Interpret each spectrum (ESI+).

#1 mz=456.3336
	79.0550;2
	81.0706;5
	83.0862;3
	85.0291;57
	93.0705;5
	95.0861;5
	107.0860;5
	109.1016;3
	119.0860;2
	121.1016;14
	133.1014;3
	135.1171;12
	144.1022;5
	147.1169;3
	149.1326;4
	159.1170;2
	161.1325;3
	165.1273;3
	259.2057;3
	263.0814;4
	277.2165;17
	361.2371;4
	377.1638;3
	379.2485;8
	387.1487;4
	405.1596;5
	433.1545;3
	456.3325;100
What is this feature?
Level 3: CAR 18:2;O2 | C25H45NO6 | [M+H]+. RT = 465 s.
Annotated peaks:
  79.0550 = C6H7+
  81.0706 = C6H9+
  83.0862 = C6H11+
  85.0291 = C4H5O2+
  93.0705 = C7H9+
  95.0861 = C7H11+
  107.0860 = C8H11+
  109.1016 = C8H13+
  119.0860 = C9H11+
  121.1016 = C9H13+
  133.1014 = C10H13+
  135.1171 = C10H15+
  144.1022 = C7H14NO2+
  147.1169 = C11H15+
  149.1326 = C11H17+
  159.1170 = C12H15+
  161.1325 = C12H17+
  165.1273 = C11H17O+
  277.2165 = C18H29O2+
  361.2371 = C22H33O4+ loss of C3H13NO2
  379.2485 = C22H35O5+ loss of C3H11NO
  456.3325 = precursor

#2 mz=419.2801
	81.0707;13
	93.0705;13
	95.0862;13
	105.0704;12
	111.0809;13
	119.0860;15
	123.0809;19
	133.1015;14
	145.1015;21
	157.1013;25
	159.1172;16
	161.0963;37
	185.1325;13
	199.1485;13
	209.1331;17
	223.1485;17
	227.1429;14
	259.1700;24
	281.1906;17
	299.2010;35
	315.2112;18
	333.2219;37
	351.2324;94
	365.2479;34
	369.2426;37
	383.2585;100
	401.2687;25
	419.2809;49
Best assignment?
C25H39O5+; most likely C25H38O5 as [M+H]+. No structure assigned. Class: Steroids and steroid derivatives. RT = 470 s.
Annotated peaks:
  81.0707 = C6H9+
  93.0705 = C7H9+
  95.0862 = C7H11+
  105.0704 = C8H9+
  111.0809 = C7H11O+
  119.0860 = C9H11+
  123.0809 = C8H11O+
  133.1015 = C10H13+
  145.1015 = C11H13+
  157.1013 = C12H13+
  159.1172 = C12H15+
  161.0963 = C11H13O+
  185.1325 = C14H17+
  199.1485 = C15H19+
  209.1331 = C16H17+
  223.1485 = C17H19+
  227.1429 = C16H19O+
  259.1700 = C17H23O2+
  299.2010 = C20H27O2+
  315.2112 = C24H27+
  333.2219 = C24H29O+ loss of CH10O4
  351.2324 = C24H31O2+ loss of CH8O3
  365.2479 = C25H33O2+ loss of 3 H2O
  369.2426 = C24H33O3+ loss of CH6O2
  383.2585 = C25H35O3+ loss of 2 H2O
  401.2687 = C25H37O4+ loss of H2O
  419.2809 = precursor

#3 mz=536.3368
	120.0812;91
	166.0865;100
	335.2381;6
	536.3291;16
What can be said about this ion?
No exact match. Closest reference: Phe-gMCA, CC(CCC(=O)NC(Cc1ccccc1)C(=O)O)C1CCC2C3C(O)C(O)C4CC(O)CCC4(C)C3CCC12C ([M+H-H2O]+ 538.3527), shifted by -2.0157 (-H2). That gives C33H46NO5+. The formula is firmer than the structure. RT = 471 s.
Annotated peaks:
  120.0812 = C8H10N+
  166.0865 = C9H12NO2+
  335.2381 = C24H31O+

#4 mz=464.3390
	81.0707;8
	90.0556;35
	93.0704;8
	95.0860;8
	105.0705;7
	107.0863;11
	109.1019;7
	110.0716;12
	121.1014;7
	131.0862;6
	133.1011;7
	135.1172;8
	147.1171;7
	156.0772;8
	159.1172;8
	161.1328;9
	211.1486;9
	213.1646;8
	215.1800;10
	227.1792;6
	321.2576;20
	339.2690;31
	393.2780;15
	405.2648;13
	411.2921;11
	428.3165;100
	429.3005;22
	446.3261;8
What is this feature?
The ion is C27H46NO5+. Class: Steroids and steroid derivatives. RT = 473 s.
Annotated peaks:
  81.0707 = C6H9+
  90.0556 = C3H8NO2+
  93.0704 = C7H9+
  95.0860 = C7H11+
  105.0705 = C8H9+
  107.0863 = C8H11+
  109.1019 = C8H13+
  121.1014 = C9H13+
  131.0862 = C10H11+
  133.1011 = C10H13+
  135.1172 = C10H15+
  147.1171 = C11H15+
  159.1172 = C12H15+
  161.1328 = C12H17+
  211.1486 = C16H19+
  213.1646 = C16H21+
  215.1800 = C16H23+
  227.1792 = C17H23+
  321.2576 = C24H33+
  339.2690 = C24H35O+
  393.2780 = C27H37O2+ loss of H9NO3
  405.2648 = C24H37O5+ loss of C3H9N
  411.2921 = C27H39O3+ loss of 2 H2O + NH3
  428.3165 = C27H42NO3+ loss of 2 H2O
  429.3005 = C27H41O4+ loss of H2O + NH3
  446.3261 = C27H44NO4+ loss of H2O

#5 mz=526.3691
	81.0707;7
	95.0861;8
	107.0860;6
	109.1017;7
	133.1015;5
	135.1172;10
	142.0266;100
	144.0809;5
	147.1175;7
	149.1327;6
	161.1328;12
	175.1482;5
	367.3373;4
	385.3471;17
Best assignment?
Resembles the [M+H]+ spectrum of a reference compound (CC(C)CCCC(C)C1CCC2C3CC=C4CC(OP(=O)(O)OCCN)CCC4(C)C3CCC12C, m/z 510.3707); the precursor differs by +O. Likely C29H52NO5P, observed as [M+H]+. Most simply an extra oxygen (hydroxylated or oxidized form), position undetermined. The link is tentative. RT = 491 s.
Annotated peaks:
  81.0707 = C6H9+
  95.0861 = C7H11+
  107.0860 = C8H11+
  109.1017 = C8H13+
  133.1015 = C10H13+
  135.1172 = C10H15+
  142.0266 = C2H9NO4P+
  147.1175 = C11H15+
  149.1327 = C11H17+
  161.1328 = C12H17+
  175.1482 = C13H19+
  385.3471 = C27H45O+

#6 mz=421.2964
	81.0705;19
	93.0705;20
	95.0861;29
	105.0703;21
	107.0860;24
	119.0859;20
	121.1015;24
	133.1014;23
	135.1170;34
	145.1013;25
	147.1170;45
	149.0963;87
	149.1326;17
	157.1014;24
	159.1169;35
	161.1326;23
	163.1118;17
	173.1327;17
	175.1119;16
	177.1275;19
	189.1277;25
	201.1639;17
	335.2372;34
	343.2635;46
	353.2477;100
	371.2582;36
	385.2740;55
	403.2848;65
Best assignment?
Formula only (level 4): C25H40O5, [M+H]+. RT = 495 s.
Annotated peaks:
  81.0705 = C6H9+
  93.0705 = C7H9+
  95.0861 = C7H11+
  105.0703 = C8H9+
  107.0860 = C8H11+
  119.0859 = C9H11+
  121.1015 = C9H13+
  133.1014 = C10H13+
  135.1170 = C10H15+
  145.1013 = C11H13+
  147.1170 = C11H15+
  149.0963 = C10H13O+
  149.1326 = C11H17+
  157.1014 = C12H13+
  159.1169 = C12H15+
  161.1326 = C12H17+
  163.1118 = C11H15O+
  173.1327 = C13H17+
  175.1119 = C12H15O+
  177.1275 = C12H17O+
  189.1277 = C13H17O+
  201.1639 = C15H21+
  335.2372 = C24H31O+ loss of CH10O4
  343.2635 = C23H35O2+ loss of C2H6O3
  353.2477 = C24H33O2+ loss of CH8O3
  371.2582 = C24H35O3+ loss of CH6O2
  385.2740 = C25H37O3+ loss of 2 H2O
  403.2848 = C25H39O4+ loss of H2O

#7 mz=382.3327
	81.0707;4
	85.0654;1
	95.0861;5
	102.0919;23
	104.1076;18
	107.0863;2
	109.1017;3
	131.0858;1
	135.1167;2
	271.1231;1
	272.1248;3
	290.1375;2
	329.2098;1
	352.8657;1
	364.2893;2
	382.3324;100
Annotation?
The ion is C23H44NO3+. Class: Fatty Acyls. RT = 497 s.
Annotated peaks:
  81.0707 = C6H9+
  85.0654 = C5H9O+
  95.0861 = C7H11+
  102.0919 = C5H12NO+
  104.1076 = C5H14NO+
  107.0863 = C8H11+
  109.1017 = C8H13+
  131.0858 = C10H11+
  135.1167 = C10H15+
  382.3324 = precursor

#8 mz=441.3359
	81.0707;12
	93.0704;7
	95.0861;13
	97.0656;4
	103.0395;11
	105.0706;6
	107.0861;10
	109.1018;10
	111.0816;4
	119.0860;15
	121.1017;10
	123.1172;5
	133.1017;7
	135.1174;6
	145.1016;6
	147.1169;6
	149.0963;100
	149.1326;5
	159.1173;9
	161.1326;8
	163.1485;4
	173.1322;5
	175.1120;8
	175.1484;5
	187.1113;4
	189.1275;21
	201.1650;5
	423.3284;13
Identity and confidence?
The ion is C29H45O3+. Class: Prenol lipids. RT = 500 s.
Annotated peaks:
  81.0707 = C6H9+
  93.0704 = C7H9+
  95.0861 = C7H11+
  97.0656 = C6H9O+
  103.0395 = C4H7O3+
  105.0706 = C8H9+
  107.0861 = C8H11+
  109.1018 = C8H13+
  111.0816 = C7H11O+
  119.0860 = C9H11+
  121.1017 = C9H13+
  123.1172 = C9H15+
  133.1017 = C10H13+
  135.1174 = C10H15+
  145.1016 = C11H13+
  147.1169 = C11H15+
  149.0963 = C10H13O+
  149.1326 = C11H17+
  159.1173 = C12H15+
  161.1326 = C12H17+
  163.1485 = C12H19+
  173.1322 = C13H17+
  175.1120 = C12H15O+
  175.1484 = C13H19+
  187.1113 = C13H15O+
  189.1275 = C13H17O+
  201.1650 = C15H21+
  423.3284 = C29H43O2+ loss of H2O

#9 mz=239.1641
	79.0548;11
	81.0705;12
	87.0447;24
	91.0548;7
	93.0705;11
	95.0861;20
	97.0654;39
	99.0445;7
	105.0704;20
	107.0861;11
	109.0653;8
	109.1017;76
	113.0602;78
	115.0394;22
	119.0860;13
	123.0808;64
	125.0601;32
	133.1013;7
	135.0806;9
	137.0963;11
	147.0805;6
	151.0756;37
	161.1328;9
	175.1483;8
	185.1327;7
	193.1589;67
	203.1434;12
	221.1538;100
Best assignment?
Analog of 1-methyl-4-(6-methylhept-5-en-2-yl)-2,3-dioxabicyclo[2.2.2]oct-5-ene (CC(C)=CCCC(C)C12C=CC(C)(CC1)OO2); mass difference +1.9793, +O -CH2. So [M+H]+ of C14H22O3. The scaffold is a hypothesis. RT = 503 s.
Annotated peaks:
  79.0548 = C6H7+
  81.0705 = C6H9+
  87.0447 = C4H7O2+
  91.0548 = C7H7+
  93.0705 = C7H9+
  95.0861 = C7H11+
  97.0654 = C6H9O+
  99.0445 = C5H7O2+
  105.0704 = C8H9+
  107.0861 = C8H11+
  109.0653 = C7H9O+
  109.1017 = C8H13+
  113.0602 = C6H9O2+
  115.0394 = C5H7O3+
  119.0860 = C9H11+
  123.0808 = C8H11O+
  125.0601 = C7H9O2+
  133.1013 = C10H13+
  135.0806 = C9H11O+
  137.0963 = C9H13O+
  161.1328 = C12H17+ loss of C2H6O3
  175.1483 = C13H19+ loss of CH2O2 + H2O
  193.1589 = C13H21O+ loss of CH2O2
  203.1434 = C14H19O+ loss of 2 H2O
  221.1538 = C14H21O2+ loss of H2O

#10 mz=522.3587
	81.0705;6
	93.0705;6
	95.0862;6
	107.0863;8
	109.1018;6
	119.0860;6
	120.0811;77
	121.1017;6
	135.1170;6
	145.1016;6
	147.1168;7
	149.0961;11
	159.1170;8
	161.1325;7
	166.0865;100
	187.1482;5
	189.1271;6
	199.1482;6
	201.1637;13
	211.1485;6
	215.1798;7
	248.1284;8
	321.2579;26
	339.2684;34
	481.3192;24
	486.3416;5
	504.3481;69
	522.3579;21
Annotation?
Neutral formula C33H49NO5 ([M+H-H2O]+); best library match Phenylalanine conjugated chenodeoxycholic acid, SMILES CC(CCC(=O)NC(Cc1ccccc1)C(=O)O)C1CCC2C3C(O)CC4CC(O)CCC4(C)C3CCC12C. The spectrum does not separate it from Phe-DCA (CC(CCC(=O)NC(Cc1ccccc1)C(=O)O)C1CCC2C3CCC4CC(O)CCC4(C)C3CC(O)C12C). Compound class: Lipids and lipid-like molecules / Steroids and steroid derivatives. RT = 514 s.
Annotated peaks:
  81.0705 = C6H9+
  93.0705 = C7H9+
  95.0862 = C7H11+
  107.0863 = C8H11+
  109.1018 = C8H13+
  119.0860 = C9H11+
  120.0811 = C8H10N+
  121.1017 = C9H13+
  135.1170 = C10H15+
  145.1016 = C11H13+
  147.1168 = C11H15+
  159.1170 = C12H15+
  161.1325 = C12H17+
  166.0865 = C9H12NO2+
  187.1482 = C14H19+
  199.1482 = C15H19+
  201.1637 = C15H21+
  211.1485 = C16H19+
  215.1798 = C16H23+
  248.1284 = C14H18NO3+
  321.2579 = C24H33+
  339.2684 = C24H35O+
  504.3481 = C33H46NO3+ loss of H2O
  522.3579 = precursor

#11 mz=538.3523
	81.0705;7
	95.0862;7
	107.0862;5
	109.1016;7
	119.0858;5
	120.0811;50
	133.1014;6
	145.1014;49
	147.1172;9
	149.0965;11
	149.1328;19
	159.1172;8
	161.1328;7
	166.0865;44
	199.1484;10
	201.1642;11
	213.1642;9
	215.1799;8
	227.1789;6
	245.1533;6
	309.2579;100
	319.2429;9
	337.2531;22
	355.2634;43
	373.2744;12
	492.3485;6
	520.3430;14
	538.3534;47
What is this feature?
C33H48NO5+; most likely C33H47NO5 as [M+H]+. No structure assigned. Class: Steroids and steroid derivatives. RT = 516 s.
Candidates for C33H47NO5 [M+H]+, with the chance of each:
  CC(CCC(=O)NC(Cc1ccccc1)C(=O)O)C1CCC2C3CCC4CC(O)CCC4(C)C3CC(=O)C12C (in silico), p=17%
  something else, p=83%
Annotated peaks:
  81.0705 = C6H9+
  95.0862 = C7H11+
  107.0862 = C8H11+
  109.1016 = C8H13+
  119.0858 = C9H11+
  120.0811 = C8H10N+
  133.1014 = C10H13+
  145.1014 = C11H13+
  147.1172 = C11H15+
  149.0965 = C10H13O+
  149.1328 = C11H17+
  159.1172 = C12H15+
  161.1328 = C12H17+
  166.0865 = C9H12NO2+
  199.1484 = C15H19+
  201.1642 = C15H21+
  213.1642 = C16H21+
  215.1799 = C16H23+
  227.1789 = C17H23+
  245.1533 = C16H21O2+
  309.2579 = C23H33+
  319.2429 = C24H31+
  337.2531 = C24H33O+
  355.2634 = C24H35O2+
  373.2744 = C24H37O3+
  492.3485 = C32H46NO3+ loss of CH2O2
  520.3430 = C33H46NO4+ loss of H2O
  538.3534 = precursor

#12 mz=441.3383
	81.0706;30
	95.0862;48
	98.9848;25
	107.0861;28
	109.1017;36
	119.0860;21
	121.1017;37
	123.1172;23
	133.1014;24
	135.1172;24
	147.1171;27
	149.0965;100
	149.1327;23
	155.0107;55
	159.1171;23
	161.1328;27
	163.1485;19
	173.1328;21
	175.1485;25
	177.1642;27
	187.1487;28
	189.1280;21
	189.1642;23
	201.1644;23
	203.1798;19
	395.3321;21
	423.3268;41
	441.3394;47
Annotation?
The ion is C29H45O3+. RT = 535 s.
Annotated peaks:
  81.0706 = C6H9+
  95.0862 = C7H11+
  107.0861 = C8H11+
  109.1017 = C8H13+
  119.0860 = C9H11+
  121.1017 = C9H13+
  123.1172 = C9H15+
  133.1014 = C10H13+
  135.1172 = C10H15+
  147.1171 = C11H15+
  149.0965 = C10H13O+
  149.1327 = C11H17+
  159.1171 = C12H15+
  161.1328 = C12H17+
  163.1485 = C12H19+
  173.1328 = C13H17+
  175.1485 = C13H19+
  177.1642 = C13H21+
  187.1487 = C14H19+
  189.1280 = C13H17O+
  189.1642 = C14H21+
  201.1644 = C15H21+
  203.1798 = C15H23+
  395.3321 = C28H43O+ loss of CH2O2
  423.3268 = C29H43O2+ loss of H2O
  441.3394 = precursor

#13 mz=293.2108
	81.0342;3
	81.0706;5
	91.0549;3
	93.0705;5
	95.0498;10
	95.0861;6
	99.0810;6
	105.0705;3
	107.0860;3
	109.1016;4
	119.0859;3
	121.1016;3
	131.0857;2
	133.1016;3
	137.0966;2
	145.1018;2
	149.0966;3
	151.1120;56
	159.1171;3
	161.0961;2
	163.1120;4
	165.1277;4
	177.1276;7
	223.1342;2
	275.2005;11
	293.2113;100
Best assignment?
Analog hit: FA 18:3;O | [M+H-H2O]+ | delta +15.9949 | +O. Ion formula C18H29O3+. The scaffold is a hypothesis. RT = 543 s.
Annotated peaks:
  81.0706 = C6H9+
  91.0549 = C7H7+
  93.0705 = C7H9+
  95.0498 = C6H7O+
  95.0861 = C7H11+
  99.0810 = C6H11O+
  105.0705 = C8H9+
  107.0860 = C8H11+
  109.1016 = C8H13+
  119.0859 = C9H11+
  121.1016 = C9H13+
  131.0857 = C10H11+
  133.1016 = C10H13+
  137.0966 = C9H13O+
  145.1018 = C11H13+
  149.0966 = C10H13O+
  151.1120 = C10H15O+
  159.1171 = C12H15+
  161.0961 = C11H13O+
  163.1120 = C11H15O+
  165.1277 = C11H17O+
  177.1276 = C12H17O+
  223.1342 = C13H19O3+ loss of C5H10
  275.2005 = C18H27O2+ loss of H2O
  293.2113 = precursor

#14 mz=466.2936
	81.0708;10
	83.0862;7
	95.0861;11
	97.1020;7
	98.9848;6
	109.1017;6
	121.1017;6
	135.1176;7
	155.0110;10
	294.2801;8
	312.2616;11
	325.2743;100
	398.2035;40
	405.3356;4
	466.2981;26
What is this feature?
LPE 17:1, C22H44NO7P, [M+H]+; lysophosphatidylethanolamine by its class-specific fragments. RT = 547 s.
Annotated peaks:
  81.0708 = C6H9+
  83.0862 = C6H11+
  95.0861 = C7H11+
  97.1020 = C7H13+
  98.9848 = H4O4P+
  109.1017 = C8H13+
  121.1017 = C9H13+
  135.1176 = C10H15+
  155.0110 = C3H8O5P+
  294.2801 = C19H36NO+
  325.2743 = C20H37O3+
  466.2981 = precursor

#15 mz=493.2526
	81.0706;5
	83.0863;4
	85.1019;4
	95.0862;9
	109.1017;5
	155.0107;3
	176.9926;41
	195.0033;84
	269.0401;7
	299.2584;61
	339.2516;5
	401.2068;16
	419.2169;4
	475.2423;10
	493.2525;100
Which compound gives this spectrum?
Lipid LPG 15:0 (C21H43O9P, [M+Na]+); chains and positions are not fixed. RT = 548 s.
Annotated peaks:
  81.0706 = C6H9+
  83.0863 = C6H11+
  85.1019 = C6H13+
  95.0862 = C7H11+
  109.1017 = C8H13+
  176.9926 = C3H7NaO5P+
  195.0033 = C3H9NaO6P+
  269.0401 = C6H15NaO8P+
  299.2584 = C18H35O3+
  339.2516 = C18H36NaO4+
  401.2068 = C18H35NaO6P+ loss of C3H8O3
  419.2169 = C18H37NaO7P+ loss of C3H6O2
  475.2423 = C21H41NaO8P+ loss of H2O
  493.2525 = precursor

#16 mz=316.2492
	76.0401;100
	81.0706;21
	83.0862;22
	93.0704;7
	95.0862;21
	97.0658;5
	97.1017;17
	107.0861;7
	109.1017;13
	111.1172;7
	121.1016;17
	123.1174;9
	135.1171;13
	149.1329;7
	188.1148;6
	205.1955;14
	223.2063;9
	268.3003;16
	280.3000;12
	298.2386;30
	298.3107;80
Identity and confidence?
The ion is C17H34NO4+. Class: Carboxylic acids and derivatives. RT = 548 s.
Annotated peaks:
  76.0401 = C2H6NO2+
  81.0706 = C6H9+
  83.0862 = C6H11+
  93.0704 = C7H9+
  95.0862 = C7H11+
  97.0658 = C6H9O+
  97.1017 = C7H13+
  107.0861 = C8H11+
  109.1017 = C8H13+
  111.1172 = C8H15+
  121.1016 = C9H13+
  123.1174 = C9H15+
  135.1171 = C10H15+
  149.1329 = C11H17+
  205.1955 = C15H25+
  223.2063 = C15H27O+ loss of C2H7NO3
  298.2386 = C17H32NO3+ loss of H2O

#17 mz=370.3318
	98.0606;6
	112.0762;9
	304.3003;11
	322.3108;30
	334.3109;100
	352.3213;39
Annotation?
C22H44NO3+; most likely C22H43NO3 as [M+H]+. No structure assigned. RT = 556 s.
Annotated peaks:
  98.0606 = C5H8NO+
  112.0762 = C6H10NO+
  304.3003 = C21H38N+ loss of CH6O3
  322.3108 = C21H40NO+ loss of CH4O2
  334.3109 = C22H40NO+ loss of 2 H2O
  352.3213 = C22H42NO2+ loss of H2O

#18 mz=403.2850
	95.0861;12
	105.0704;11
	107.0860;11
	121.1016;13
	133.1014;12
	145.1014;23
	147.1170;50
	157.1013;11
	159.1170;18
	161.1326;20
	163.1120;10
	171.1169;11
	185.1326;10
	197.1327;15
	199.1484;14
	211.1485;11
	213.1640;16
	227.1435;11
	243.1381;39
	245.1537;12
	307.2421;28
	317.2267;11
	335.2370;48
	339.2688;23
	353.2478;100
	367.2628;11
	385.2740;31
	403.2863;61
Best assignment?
The ion is C25H39O4+. Class: Steroids and steroid derivatives. RT = 562 s.
Annotated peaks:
  95.0861 = C7H11+
  105.0704 = C8H9+
  107.0860 = C8H11+
  121.1016 = C9H13+
  133.1014 = C10H13+
  145.1014 = C11H13+
  147.1170 = C11H15+
  157.1013 = C12H13+
  159.1170 = C12H15+
  161.1326 = C12H17+
  163.1120 = C11H15O+
  171.1169 = C13H15+
  185.1326 = C14H17+
  197.1327 = C15H17+
  199.1484 = C15H19+
  211.1485 = C16H19+
  213.1640 = C16H21+
  227.1435 = C16H19O+
  243.1381 = C16H19O2+
  245.1537 = C16H21O2+
  307.2421 = C23H31+ loss of C2H8O4
  317.2267 = C24H29+ loss of CH10O4
  335.2370 = C24H31O+ loss of CH8O3
  339.2688 = C24H35O+ loss of CH2O2 + H2O
  353.2478 = C24H33O2+ loss of CH6O2
  367.2628 = C25H35O2+ loss of 2 H2O
  385.2740 = C25H37O3+ loss of H2O
  403.2863 = precursor

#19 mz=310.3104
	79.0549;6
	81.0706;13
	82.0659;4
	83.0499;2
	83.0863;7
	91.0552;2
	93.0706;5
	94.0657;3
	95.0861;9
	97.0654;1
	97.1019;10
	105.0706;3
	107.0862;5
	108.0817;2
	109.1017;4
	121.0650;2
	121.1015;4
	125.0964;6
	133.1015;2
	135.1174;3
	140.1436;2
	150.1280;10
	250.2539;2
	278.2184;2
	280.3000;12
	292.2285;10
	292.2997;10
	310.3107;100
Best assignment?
The ion is C20H40NO+. RT = 564 s.
Annotated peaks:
  79.0549 = C6H7+
  81.0706 = C6H9+
  82.0659 = C5H8N+
  83.0499 = C5H7O+
  83.0863 = C6H11+
  91.0552 = C7H7+
  93.0706 = C7H9+
  94.0657 = C6H8N+
  95.0861 = C7H11+
  97.0654 = C6H9O+
  97.1019 = C7H13+
  105.0706 = C8H9+
  107.0862 = C8H11+
  108.0817 = C7H10N+
  109.1017 = C8H13+
  121.1015 = C9H13+
  125.0964 = C8H13O+
  133.1015 = C10H13+
  135.1174 = C10H15+
  140.1436 = C9H18N+
  150.1280 = C10H16N+
  250.2539 = C17H32N+ loss of C3H8O
  280.3000 = C19H38N+ loss of CH2O
  292.2997 = C20H38N+ loss of H2O
  310.3107 = precursor

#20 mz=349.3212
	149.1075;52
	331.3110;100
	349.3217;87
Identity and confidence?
C22H41N2O+; most likely C22H40N2O as [M+H]+. No structure assigned. RT = 565 s.
Annotated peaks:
  149.1075 = C9H13N2+
  331.3110 = C22H39N2+ loss of H2O
  349.3217 = precursor

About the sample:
Species: Mus musculus
MS platform: Q Exactive
Study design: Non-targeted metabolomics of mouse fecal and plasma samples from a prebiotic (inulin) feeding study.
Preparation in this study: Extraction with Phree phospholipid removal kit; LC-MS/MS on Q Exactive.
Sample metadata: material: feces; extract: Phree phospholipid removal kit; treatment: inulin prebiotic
Study: Plasma and Fecal Samples
Tags: metabolomics, plasma
MassIVE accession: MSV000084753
